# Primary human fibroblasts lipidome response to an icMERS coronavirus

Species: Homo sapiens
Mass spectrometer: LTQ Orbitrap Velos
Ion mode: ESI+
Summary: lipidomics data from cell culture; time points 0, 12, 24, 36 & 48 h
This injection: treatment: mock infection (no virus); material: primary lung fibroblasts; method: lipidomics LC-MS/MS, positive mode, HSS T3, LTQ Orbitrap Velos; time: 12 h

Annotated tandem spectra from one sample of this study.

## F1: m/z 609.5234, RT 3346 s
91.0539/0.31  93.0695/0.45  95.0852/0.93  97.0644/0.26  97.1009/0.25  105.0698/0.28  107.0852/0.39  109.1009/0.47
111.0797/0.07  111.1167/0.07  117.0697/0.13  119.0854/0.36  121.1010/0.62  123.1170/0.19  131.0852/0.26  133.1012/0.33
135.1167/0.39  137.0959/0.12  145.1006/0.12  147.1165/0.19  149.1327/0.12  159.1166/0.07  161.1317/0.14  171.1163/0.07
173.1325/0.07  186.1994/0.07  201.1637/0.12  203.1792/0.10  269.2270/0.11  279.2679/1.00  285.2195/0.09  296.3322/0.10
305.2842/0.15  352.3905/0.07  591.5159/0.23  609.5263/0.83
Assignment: Formula C41H68O3 ([M+H]+), rings plus double bonds: 8. No structure assigned.
Annotated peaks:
- 609.5263 C41H69O3+ precursor
- 305.2842 C21H37O+
- 279.2679 C19H35O+
- 269.2270 C20H29+
- 203.1792 C15H23+
- 201.1637 C15H21+
- 173.1325 C13H17+
- 171.1163 C13H15+
- 161.1317 C12H17+
- 159.1166 C12H15+
- 149.1327 C11H17+
- 147.1165 C11H15+
- 145.1006 C11H13+
- 137.0959 C9H13O+
- 135.1167 C10H15+
- 133.1012 C10H13+
- 131.0852 C10H11+
- 123.1170 C9H15+
- 121.1010 C9H13+
- 119.0854 C9H11+
- 117.0697 C9H9+
- 111.1167 C8H15+
- 111.0797 C7H11O+
- 109.1009 C8H13+
- 107.0852 C8H11+
- 105.0698 C8H9+
- 97.1009 C7H13+
- 97.0644 C6H9O+
- 95.0852 C7H11+
- 93.0695 C7H9+
- 91.0539 C7H7+

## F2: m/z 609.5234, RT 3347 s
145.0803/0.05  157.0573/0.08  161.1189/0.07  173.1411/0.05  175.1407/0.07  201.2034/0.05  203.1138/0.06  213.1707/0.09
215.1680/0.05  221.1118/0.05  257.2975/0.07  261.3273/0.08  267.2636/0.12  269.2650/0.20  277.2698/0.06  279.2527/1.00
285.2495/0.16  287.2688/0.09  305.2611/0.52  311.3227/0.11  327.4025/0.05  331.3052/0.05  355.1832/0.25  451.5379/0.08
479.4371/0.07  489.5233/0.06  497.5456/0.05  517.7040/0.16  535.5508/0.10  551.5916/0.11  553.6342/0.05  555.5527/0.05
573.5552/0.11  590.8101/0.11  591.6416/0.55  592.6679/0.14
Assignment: Unknown.

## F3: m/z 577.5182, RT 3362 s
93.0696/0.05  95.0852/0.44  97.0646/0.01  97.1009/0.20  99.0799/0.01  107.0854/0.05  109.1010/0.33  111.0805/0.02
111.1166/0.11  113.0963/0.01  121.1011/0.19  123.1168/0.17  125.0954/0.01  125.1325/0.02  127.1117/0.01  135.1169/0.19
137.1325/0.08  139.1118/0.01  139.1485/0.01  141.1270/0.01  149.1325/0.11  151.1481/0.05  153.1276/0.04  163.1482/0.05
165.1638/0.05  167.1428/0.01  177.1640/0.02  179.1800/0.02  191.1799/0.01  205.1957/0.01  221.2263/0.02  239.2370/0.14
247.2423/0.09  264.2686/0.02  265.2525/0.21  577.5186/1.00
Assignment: Composition C37H69O4+; not identified further. Class: Glycerolipids.
Annotated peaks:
- 577.5186 C37H69O4+ precursor
- 265.2525 C18H33O+
- 247.2423 C18H31+
- 239.2370 C16H31O+
- 221.2263 C16H29+
- 179.1800 C13H23+
- 165.1638 C12H21+
- 163.1482 C12H19+
- 153.1276 C10H17O+
- 151.1481 C11H19+
- 149.1325 C11H17+
- 137.1325 C10H17+
- 135.1169 C10H15+
- 125.1325 C9H17+
- 123.1168 C9H15+
- 121.1011 C9H13+
- 111.1166 C8H15+
- 109.1010 C8H13+
- 107.0854 C8H11+
- 97.1009 C7H13+
- 95.0852 C7H11+
- 93.0696 C7H9+

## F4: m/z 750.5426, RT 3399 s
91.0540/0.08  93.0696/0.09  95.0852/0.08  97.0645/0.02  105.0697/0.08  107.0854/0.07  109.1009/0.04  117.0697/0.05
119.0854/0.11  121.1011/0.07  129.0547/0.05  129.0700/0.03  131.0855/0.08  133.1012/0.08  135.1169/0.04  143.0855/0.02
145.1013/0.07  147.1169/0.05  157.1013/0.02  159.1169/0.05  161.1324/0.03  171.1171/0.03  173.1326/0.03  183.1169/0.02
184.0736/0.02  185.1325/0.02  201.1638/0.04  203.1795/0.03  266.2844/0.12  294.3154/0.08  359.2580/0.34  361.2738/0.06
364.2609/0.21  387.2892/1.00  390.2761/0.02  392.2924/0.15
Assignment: Composition C43H77NO7P+; not identified further. Class: Glycerophospholipids.
Annotated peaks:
- 392.2924 C20H43NO4P+
- 387.2892 C25H39O3+
- 364.2609 C18H39NO4P+
- 361.2738 C23H37O3+
- 359.2580 C23H35O3+
- 294.3154 C20H40N+
- 266.2844 C18H36N+
- 159.1169 C12H15+
- 147.1169 C11H15+
- 145.1013 C11H13+
- 135.1169 C10H15+
- 133.1012 C10H13+
- 131.0855 C10H11+
- 129.0547 C6H9O3+
- 121.1011 C9H13+
- 119.0854 C9H11+
- 117.0697 C9H9+
- 107.0854 C8H11+
- 105.0697 C8H9+
- 95.0852 C7H11+
- 93.0696 C7H9+
- 91.0540 C7H7+

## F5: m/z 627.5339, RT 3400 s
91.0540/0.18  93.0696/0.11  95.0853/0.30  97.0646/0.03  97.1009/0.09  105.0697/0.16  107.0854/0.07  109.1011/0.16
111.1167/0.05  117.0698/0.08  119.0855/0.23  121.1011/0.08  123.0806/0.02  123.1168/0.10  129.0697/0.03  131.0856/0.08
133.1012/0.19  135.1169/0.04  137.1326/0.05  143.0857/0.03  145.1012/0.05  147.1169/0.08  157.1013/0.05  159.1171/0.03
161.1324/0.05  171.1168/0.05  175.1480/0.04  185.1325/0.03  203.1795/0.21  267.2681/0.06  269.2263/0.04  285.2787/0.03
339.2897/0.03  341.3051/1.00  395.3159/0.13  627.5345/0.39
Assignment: Likely formula C41H72O5 ([M+H-H2O]+, ion C41H71O4+). Class: Glycerolipids.
Annotated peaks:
- 627.5345 C41H71O4+ precursor
- 395.3159 C24H43O4+
- 341.3051 C21H41O3+
- 269.2263 C20H29+
- 267.2681 C18H35O+
- 203.1795 C15H23+
- 175.1480 C13H19+
- 171.1168 C13H15+
- 161.1324 C12H17+
- 157.1013 C12H13+
- 147.1169 C11H15+
- 145.1012 C11H13+
- 137.1326 C10H17+
- 133.1012 C10H13+
- 131.0856 C10H11+
- 123.1168 C9H15+
- 121.1011 C9H13+
- 119.0855 C9H11+
- 117.0698 C9H9+
- 111.1167 C8H15+
- 109.1011 C8H13+
- 107.0854 C8H11+
- 105.0697 C8H9+
- 97.1009 C7H13+
- 95.0853 C7H11+
- 93.0696 C7H9+
- 91.0540 C7H7+

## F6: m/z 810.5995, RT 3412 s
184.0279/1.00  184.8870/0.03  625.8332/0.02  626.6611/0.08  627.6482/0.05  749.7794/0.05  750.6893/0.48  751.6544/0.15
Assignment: Composition C46H85NO8P+; not identified further. Class: Glycerophospholipids.
Annotated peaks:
- 626.6611 C44H84N+
- 184.0279 C8H9O3P+•

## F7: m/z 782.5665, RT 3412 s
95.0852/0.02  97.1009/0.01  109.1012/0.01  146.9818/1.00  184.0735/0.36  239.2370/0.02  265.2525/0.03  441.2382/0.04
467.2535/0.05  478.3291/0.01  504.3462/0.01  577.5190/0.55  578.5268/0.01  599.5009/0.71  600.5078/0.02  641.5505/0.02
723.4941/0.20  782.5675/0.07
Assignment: [M+Na]+ of PC 34:1, C42H82NO8P.
Annotated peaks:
- 782.5675 C42H82NNaO8P+ precursor
- 723.4941 C39H73NaO8P+
- 577.5190 C37H69O4+
- 467.2535 C23H41NaO6P+
- 146.9818 C2H5NaO4P+

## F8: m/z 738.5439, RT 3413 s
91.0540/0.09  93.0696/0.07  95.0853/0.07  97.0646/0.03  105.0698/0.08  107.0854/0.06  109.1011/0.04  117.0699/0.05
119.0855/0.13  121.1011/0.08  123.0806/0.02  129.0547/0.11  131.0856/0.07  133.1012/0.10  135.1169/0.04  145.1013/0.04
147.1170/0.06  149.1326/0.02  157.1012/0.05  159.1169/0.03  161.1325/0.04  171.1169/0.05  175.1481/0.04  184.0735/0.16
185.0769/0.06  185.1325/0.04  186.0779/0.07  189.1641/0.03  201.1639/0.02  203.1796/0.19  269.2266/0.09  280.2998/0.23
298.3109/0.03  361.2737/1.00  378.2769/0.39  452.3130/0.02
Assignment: Composition C42H77NO7P+; not identified further. Class: Glycerophospholipids.
Annotated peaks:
- 378.2769 C19H41NO4P+
- 361.2737 C23H37O3+
- 280.2998 C19H38N+
- 269.2266 C20H29+
- 203.1796 C15H23+
- 184.0735 C5H15NO4P+
- 171.1169 C13H15+
- 161.1325 C12H17+
- 157.1012 C12H13+
- 147.1170 C11H15+
- 145.1013 C11H13+
- 133.1012 C10H13+
- 131.0856 C10H11+
- 129.0547 C6H9O3+
- 121.1011 C9H13+
- 119.0855 C9H11+
- 117.0699 C9H9+
- 109.1011 C8H13+
- 107.0854 C8H11+
- 105.0698 C8H9+
- 95.0853 C7H11+
- 93.0696 C7H9+
- 91.0540 C7H7+

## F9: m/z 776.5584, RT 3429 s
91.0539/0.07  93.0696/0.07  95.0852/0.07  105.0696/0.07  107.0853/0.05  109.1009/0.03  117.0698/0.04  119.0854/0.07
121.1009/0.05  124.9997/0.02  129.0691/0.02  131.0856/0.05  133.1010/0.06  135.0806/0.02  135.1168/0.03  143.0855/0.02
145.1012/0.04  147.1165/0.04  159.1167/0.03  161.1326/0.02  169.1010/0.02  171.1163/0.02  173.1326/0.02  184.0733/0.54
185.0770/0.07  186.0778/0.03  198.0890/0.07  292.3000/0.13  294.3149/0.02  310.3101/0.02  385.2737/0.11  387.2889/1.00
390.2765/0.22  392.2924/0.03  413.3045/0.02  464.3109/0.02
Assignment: Composition C45H79NO7P+; not identified further. Class: Glycerophospholipids.
Annotated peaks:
- 390.2765 C20H41NO4P+
- 387.2889 C25H39O3+
- 385.2737 C25H37O3+
- 292.3000 C20H38N+
- 198.0890 C6H17NO4P+
- 184.0733 C5H15NO4P+
- 133.1010 C10H13+
- 131.0856 C10H11+
- 121.1009 C9H13+
- 119.0854 C9H11+
- 107.0853 C8H11+
- 105.0696 C8H9+
- 95.0852 C7H11+
- 93.0696 C7H9+
- 91.0539 C7H7+

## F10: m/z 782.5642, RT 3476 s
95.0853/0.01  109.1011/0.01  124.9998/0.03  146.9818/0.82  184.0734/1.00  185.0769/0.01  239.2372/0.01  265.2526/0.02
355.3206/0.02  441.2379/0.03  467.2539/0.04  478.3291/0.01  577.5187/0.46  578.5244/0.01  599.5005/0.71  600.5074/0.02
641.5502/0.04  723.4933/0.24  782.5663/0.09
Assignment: Composition C42H82NNaO8P+; not identified further. Class: Glycerophospholipids.
Annotated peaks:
- 782.5663 C42H82NNaO8P+ precursor
- 723.4933 C39H73NaO8P+
- 577.5187 C37H69O4+
- 146.9818 C2H5NaO4P+

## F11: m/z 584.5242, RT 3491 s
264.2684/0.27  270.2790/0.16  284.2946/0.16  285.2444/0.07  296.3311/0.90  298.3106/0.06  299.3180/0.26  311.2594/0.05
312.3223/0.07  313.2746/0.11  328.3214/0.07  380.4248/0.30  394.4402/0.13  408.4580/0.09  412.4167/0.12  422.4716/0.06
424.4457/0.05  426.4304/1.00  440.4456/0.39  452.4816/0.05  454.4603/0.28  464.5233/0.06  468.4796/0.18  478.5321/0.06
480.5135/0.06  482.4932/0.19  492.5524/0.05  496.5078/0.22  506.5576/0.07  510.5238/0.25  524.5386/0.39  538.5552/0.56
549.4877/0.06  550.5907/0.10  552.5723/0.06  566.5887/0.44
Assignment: Composition C35H70NO5+; not identified further. Class: Glycerolipids.
Annotated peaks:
- 549.4877 C35H65O4+
- 510.5238 C33H68NO2+
- 496.5078 C32H66NO2+
- 482.4932 C31H64NO2+
- 480.5135 C32H66NO+
- 478.5321 C33H68N+
- 454.4603 C29H60NO2+
- 452.4816 C30H62NO+
- 440.4456 C28H58NO2+
- 426.4304 C27H56NO2+
- 422.4716 C29H60N+
- 394.4402 C27H56N+
- 380.4248 C26H54N+
- 328.3214 C20H42NO2+
- 298.3106 C19H40NO+
- 296.3311 C20H42N+
- 284.2946 C18H38NO+
- 270.2790 C17H36NO+
- 264.2684 C18H34N+

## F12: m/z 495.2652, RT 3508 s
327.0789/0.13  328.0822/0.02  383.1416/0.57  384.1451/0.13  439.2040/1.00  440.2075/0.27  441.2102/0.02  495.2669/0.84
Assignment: Composition C30H40O4P+; not identified further.
Annotated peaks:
- 495.2669 C30H40O4P+ precursor
- 439.2040 C26H32O4P+
- 383.1416 C22H24O4P+
- 327.0789 C18H16O4P+

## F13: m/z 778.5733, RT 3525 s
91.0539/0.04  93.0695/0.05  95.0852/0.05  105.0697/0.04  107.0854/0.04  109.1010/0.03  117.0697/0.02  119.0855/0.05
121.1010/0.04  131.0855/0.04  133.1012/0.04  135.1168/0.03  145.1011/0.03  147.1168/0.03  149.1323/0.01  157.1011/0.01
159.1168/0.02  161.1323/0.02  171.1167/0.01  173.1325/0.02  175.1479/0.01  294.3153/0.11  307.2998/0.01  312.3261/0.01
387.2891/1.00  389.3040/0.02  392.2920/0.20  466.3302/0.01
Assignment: Composition C45H81NO7P+; not identified further.
Annotated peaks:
- 392.2920 C20H43NO4P+
- 387.2891 C25H39O3+
- 294.3153 C20H40N+
- 121.1010 C9H13+
- 119.0855 C9H11+
- 95.0852 C7H11+
- 93.0695 C7H9+
- 91.0539 C7H7+

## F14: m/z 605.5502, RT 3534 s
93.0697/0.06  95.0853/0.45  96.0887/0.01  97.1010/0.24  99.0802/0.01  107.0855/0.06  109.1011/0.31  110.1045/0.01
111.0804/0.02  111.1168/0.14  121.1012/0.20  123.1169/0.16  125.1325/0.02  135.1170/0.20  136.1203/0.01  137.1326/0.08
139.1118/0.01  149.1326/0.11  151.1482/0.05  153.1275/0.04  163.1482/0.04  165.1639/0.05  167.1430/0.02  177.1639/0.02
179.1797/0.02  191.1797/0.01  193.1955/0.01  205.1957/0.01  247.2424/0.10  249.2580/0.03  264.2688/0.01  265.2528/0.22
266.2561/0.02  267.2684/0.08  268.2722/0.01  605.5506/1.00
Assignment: Likely formula C39H74O5 ([M+H-H2O]+, ion C39H73O4+).
Annotated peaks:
- 605.5506 C39H73O4+ precursor
- 267.2684 C18H35O+
- 265.2528 C18H33O+
- 249.2580 C18H33+
- 247.2424 C18H31+
- 165.1639 C12H21+
- 163.1482 C12H19+
- 153.1275 C10H17O+
- 151.1482 C11H19+
- 149.1326 C11H17+
- 137.1326 C10H17+
- 135.1170 C10H15+
- 125.1325 C9H17+
- 123.1169 C9H15+
- 121.1012 C9H13+
- 111.1168 C8H15+
- 109.1011 C8H13+
- 107.0855 C8H11+
- 97.1010 C7H13+
- 95.0853 C7H11+
- 93.0697 C7H9+

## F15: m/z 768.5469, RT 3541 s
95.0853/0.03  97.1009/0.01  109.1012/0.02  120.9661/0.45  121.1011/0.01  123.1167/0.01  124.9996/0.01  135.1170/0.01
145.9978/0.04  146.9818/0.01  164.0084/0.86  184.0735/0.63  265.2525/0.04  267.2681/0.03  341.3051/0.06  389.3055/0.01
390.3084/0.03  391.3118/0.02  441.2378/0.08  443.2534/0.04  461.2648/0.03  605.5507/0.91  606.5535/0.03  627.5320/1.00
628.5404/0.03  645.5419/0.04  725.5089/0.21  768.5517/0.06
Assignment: Composition C41H80NNaO8P+; not identified further. Class: Glycerophospholipids.
Annotated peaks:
- 768.5517 C41H80NNaO8P+ precursor
- 725.5089 C39H75NaO8P+
- 627.5320 C39H72NaO4+
- 605.5507 C39H73O4+
- 443.2534 C21H41NaO6P+
- 441.2378 C21H39NaO6P+
- 341.3051 C21H41O3+
- 164.0084 C2H8NNaO4P+
- 145.9978 C2H6NNaO3P+

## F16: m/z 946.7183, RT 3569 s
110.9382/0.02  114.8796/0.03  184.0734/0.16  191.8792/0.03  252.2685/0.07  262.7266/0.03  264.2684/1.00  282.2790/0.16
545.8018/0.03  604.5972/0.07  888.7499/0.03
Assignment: Likely formula C52H99NO13 ([M+H]+, ion C52H100NO13+). Class: Sphingolipids.
Annotated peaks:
- 282.2790 C18H36NO+
- 264.2684 C18H34N+
- 252.2685 C17H34N+
- 184.0734 C9H12O4+•

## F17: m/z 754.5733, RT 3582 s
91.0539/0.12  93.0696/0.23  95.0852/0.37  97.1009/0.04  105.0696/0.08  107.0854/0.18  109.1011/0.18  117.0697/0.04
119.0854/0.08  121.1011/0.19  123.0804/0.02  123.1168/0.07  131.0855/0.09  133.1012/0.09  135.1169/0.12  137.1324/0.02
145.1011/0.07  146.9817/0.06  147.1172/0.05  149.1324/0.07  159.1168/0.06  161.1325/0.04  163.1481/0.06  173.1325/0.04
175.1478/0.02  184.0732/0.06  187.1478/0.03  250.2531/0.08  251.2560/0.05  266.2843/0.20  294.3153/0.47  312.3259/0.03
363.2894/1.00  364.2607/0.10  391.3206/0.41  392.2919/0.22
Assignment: Composition C43H81NO7P+; not identified further. Class: Glycerophospholipids.
Annotated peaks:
- 392.2919 C20H43NO4P+
- 391.3206 C25H43O3+
- 364.2607 C18H39NO4P+
- 363.2894 C23H39O3+
- 294.3153 C20H40N+
- 266.2843 C18H36N+
- 250.2531 C17H32N+
- 184.0732 C5H15NO4P+
- 173.1325 C13H17+
- 163.1481 C12H19+
- 161.1325 C12H17+
- 159.1168 C12H15+
- 149.1324 C11H17+
- 147.1172 C11H15+
- 145.1011 C11H13+
- 135.1169 C10H15+
- 133.1012 C10H13+
- 131.0855 C10H11+
- 123.1168 C9H15+
- 121.1011 C9H13+
- 119.0854 C9H11+
- 109.1011 C8H13+
- 107.0854 C8H11+
- 105.0696 C8H9+
- 95.0852 C7H11+
- 93.0696 C7H9+
- 91.0539 C7H7+

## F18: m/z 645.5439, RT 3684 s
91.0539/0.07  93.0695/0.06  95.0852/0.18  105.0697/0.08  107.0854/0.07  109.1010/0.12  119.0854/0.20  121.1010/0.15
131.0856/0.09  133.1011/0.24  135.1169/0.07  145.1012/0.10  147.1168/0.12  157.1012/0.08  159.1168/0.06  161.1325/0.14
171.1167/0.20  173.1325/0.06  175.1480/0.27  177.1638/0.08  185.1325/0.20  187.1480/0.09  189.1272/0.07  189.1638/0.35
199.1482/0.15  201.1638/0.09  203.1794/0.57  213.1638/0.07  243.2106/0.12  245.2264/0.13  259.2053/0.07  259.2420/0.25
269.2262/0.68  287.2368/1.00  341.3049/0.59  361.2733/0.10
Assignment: Likely formula C41H72O5 ([M+H]+, ion C41H73O5+). Class: Glycerolipids.
Annotated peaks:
- 361.2733 C23H37O3+
- 341.3049 C21H41O3+
- 287.2368 C20H31O+
- 269.2262 C20H29+
- 259.2420 C19H31+
- 259.2053 C18H27O+
- 245.2264 C18H29+
- 243.2106 C18H27+
- 213.1638 C16H21+
- 203.1794 C15H23+
- 201.1638 C15H21+
- 199.1482 C15H19+
- 189.1638 C14H21+
- 189.1272 C13H17O+
- 187.1480 C14H19+
- 185.1325 C14H17+
- 177.1638 C13H21+
- 175.1480 C13H19+
- 173.1325 C13H17+
- 171.1167 C13H15+
- 161.1325 C12H17+
- 159.1168 C12H15+
- 157.1012 C12H13+
- 147.1168 C11H15+
- 145.1012 C11H13+
- 135.1169 C10H15+
- 133.1011 C10H13+
- 131.0856 C10H11+
- 121.1010 C9H13+
- 119.0854 C9H11+
- 109.1010 C8H13+
- 107.0854 C8H11+
- 105.0697 C8H9+
- 95.0852 C7H11+
- 93.0695 C7H9+
- 91.0539 C7H7+
